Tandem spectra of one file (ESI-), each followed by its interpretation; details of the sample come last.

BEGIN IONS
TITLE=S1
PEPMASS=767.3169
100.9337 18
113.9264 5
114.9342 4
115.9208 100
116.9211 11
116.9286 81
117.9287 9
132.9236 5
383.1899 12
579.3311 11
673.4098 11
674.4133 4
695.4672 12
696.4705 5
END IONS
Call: No annotation.

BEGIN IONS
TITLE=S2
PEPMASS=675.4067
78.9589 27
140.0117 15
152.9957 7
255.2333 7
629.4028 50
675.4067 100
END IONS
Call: Not annotated.

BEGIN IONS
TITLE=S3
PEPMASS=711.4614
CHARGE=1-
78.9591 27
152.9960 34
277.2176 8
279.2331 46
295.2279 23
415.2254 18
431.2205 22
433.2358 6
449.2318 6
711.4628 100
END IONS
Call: Ion formula C39H68O9P-; adduct and structure open. Confidence 1.00.
Annotated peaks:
m/z 711.4628 precursor
m/z 449.2318 C21H38O8P-
m/z 433.2358 C21H38O7P-
m/z 431.2205 C21H36O7P-
m/z 415.2254 C21H36O6P-
m/z 295.2279 C18H31O3-
m/z 279.2331 C18H31O2-
m/z 277.2176 C18H29O2-
m/z 152.9960 C3H6O5P-
m/z 78.9591 O3P-

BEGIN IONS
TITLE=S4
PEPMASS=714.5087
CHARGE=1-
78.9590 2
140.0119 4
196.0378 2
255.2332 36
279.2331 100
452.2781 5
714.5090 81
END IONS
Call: Fragments are those of a phosphatidylethanolamine. Mass fits PE 16:0_18:2, C39H74NO8P, as [M-H]-.
Annotated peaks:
m/z 714.5090 precursor
m/z 452.2781 C21H43NO7P-
m/z 279.2331 C18H31O2-
m/z 255.2332 C16H31O2-

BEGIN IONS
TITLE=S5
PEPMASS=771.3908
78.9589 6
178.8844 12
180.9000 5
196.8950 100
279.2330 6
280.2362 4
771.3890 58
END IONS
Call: Unassigned.

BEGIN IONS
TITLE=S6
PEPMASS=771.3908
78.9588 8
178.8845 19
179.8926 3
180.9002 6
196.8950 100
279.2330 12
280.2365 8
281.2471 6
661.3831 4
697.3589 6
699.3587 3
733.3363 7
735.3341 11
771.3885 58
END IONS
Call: Unknown.

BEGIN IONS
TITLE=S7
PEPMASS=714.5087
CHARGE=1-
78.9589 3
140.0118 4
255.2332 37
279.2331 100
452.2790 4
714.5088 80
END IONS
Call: Fragments are those of a phosphatidylethanolamine. Mass fits PE 16:0_18:2, C39H74NO8P, as [M-H]-. Double-bond positions are not determined.
Annotated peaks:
m/z 714.5088 precursor
m/z 452.2790 C21H43NO7P-
m/z 279.2331 C18H31O2-
m/z 255.2332 C16H31O2-

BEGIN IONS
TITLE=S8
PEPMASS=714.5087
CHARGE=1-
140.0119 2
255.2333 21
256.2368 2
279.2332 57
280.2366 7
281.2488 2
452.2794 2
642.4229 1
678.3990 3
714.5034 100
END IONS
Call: [M-H]- of PE 16:0_18:2, C39H74NO8P (rule-based lipid annotation).
Annotated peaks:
m/z 714.5034 precursor
m/z 279.2332 C18H31O2-
m/z 255.2333 C16H31O2-

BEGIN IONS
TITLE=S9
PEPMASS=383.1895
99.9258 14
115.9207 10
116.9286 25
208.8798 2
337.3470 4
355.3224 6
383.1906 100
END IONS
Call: No annotation.

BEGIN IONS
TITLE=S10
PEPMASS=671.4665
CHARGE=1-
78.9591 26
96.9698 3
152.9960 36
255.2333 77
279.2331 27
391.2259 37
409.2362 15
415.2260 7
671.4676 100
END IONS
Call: [M-H]- of PA 16:0_18:2, C37H69O8P (rule-based lipid annotation). Chain lengths come from the fragments; sn-positions and double-bond positions are open.
Annotated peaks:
m/z 671.4676 precursor
m/z 415.2260 C21H36O6P-
m/z 409.2362 C19H38O7P-
m/z 391.2259 C19H36O6P-
m/z 279.2331 C18H31O2-
m/z 255.2333 C16H31O2-
m/z 152.9960 C3H6O5P-
m/z 96.9698 H2O4P-
m/z 78.9591 O3P-

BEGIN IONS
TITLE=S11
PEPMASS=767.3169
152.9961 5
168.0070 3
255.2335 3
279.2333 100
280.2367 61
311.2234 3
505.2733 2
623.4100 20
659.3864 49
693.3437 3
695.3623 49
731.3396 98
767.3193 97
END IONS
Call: Unassigned.

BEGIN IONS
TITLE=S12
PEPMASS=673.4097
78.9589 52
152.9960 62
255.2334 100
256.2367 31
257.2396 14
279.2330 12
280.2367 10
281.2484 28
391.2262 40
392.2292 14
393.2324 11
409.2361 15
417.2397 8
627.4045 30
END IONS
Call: No annotation.

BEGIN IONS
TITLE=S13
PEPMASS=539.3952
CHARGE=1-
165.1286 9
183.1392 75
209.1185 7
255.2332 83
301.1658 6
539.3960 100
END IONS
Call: Ion formula C31H55O7-; adduct and structure open. Class: Glycerolipids. Confidence 0.99.
Annotated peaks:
m/z 539.3960 precursor
m/z 301.1658 C15H25O6-
m/z 255.2332 C16H31O2-
m/z 209.1185 C12H17O3-
m/z 183.1392 C11H19O2-
m/z 165.1286 C11H17O-

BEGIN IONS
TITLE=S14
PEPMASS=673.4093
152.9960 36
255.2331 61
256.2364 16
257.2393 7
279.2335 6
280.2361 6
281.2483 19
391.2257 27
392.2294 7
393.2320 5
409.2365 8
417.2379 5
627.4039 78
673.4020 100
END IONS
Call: Unassigned.

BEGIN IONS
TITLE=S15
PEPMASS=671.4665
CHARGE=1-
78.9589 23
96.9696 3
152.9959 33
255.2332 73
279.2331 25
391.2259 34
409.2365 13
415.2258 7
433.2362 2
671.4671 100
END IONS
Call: Head-group and chain ions give phosphatidic acid: PA 16:0_18:2, C37H69O8P, [M-H]-. Chain lengths come from the fragments; sn-positions and double-bond positions are open.
Annotated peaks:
m/z 671.4671 precursor
m/z 415.2258 C21H36O6P-
m/z 409.2365 C19H38O7P-
m/z 391.2259 C19H36O6P-
m/z 279.2331 C18H31O2-
m/z 255.2332 C16H31O2-
m/z 152.9959 C3H6O5P-
m/z 96.9696 H2O4P-
m/z 78.9589 O3P-

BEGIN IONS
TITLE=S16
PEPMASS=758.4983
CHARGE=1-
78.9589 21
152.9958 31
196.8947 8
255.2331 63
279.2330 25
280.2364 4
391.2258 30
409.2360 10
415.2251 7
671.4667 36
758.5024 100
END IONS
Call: PS 16:0_18:2, C40H74NO10P, [M-H]-; phosphatidylserine by its class-specific fragments.
Annotated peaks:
m/z 758.5024 precursor
m/z 671.4667 C37H68O8P- (C3H5NO2 lost)
m/z 415.2251 C21H36O6P-
m/z 409.2360 C19H38O7P-
m/z 391.2258 C19H36O6P-
m/z 279.2330 C18H31O2-
m/z 255.2331 C16H31O2-
m/z 152.9958 C3H6O5P-
m/z 78.9589 O3P-

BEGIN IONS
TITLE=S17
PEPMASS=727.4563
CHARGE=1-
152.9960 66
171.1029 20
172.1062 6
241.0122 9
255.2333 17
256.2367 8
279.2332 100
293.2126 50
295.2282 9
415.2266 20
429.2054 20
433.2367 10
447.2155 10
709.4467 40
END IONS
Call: C39H68O10P-; most likely C39H69O10P as [M-H]-. No structure assigned. Confidence 0.96.
Annotated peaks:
m/z 709.4467 C39H66O9P- (H2O lost)
m/z 447.2155 C21H36O8P-
m/z 433.2367 C21H38O7P-
m/z 429.2054 C21H34O7P-
m/z 415.2266 C21H36O6P-
m/z 295.2282 C18H31O3-
m/z 293.2126 C18H29O3-
m/z 279.2332 C18H31O2-
m/z 255.2333 C16H31O2-
m/z 241.0122 C6H10O8P-
m/z 171.1029 C9H15O3-
m/z 152.9960 C3H6O5P-

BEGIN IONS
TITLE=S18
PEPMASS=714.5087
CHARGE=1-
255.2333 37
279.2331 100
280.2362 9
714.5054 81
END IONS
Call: C39H73NO8P-; most likely C39H74NO8P as [M-H]-. No structure assigned. Class: Glycerophospholipids. Confidence 1.00.
Annotated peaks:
m/z 714.5054 precursor
m/z 279.2331 C18H31O2-
m/z 255.2333 C16H31O2-

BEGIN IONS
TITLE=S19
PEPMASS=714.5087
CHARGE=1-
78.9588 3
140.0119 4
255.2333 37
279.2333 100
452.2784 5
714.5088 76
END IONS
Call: Head-group and chain ions give phosphatidylethanolamine: PE 16:0_18:2, C39H74NO8P, [M-H]-.
Annotated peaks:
m/z 714.5088 precursor
m/z 452.2784 C21H43NO7P-
m/z 279.2333 C18H31O2-
m/z 255.2333 C16H31O2-

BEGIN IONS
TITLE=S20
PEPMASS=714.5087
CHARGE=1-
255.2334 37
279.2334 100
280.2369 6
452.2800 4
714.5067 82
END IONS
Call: C39H73NO8P-; most likely C39H74NO8P as [M-H]-. No structure assigned. Class: Glycerophospholipids. Confidence 1.00.
Annotated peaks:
m/z 714.5067 precursor
m/z 279.2334 C18H31O2-
m/z 255.2334 C16H31O2-
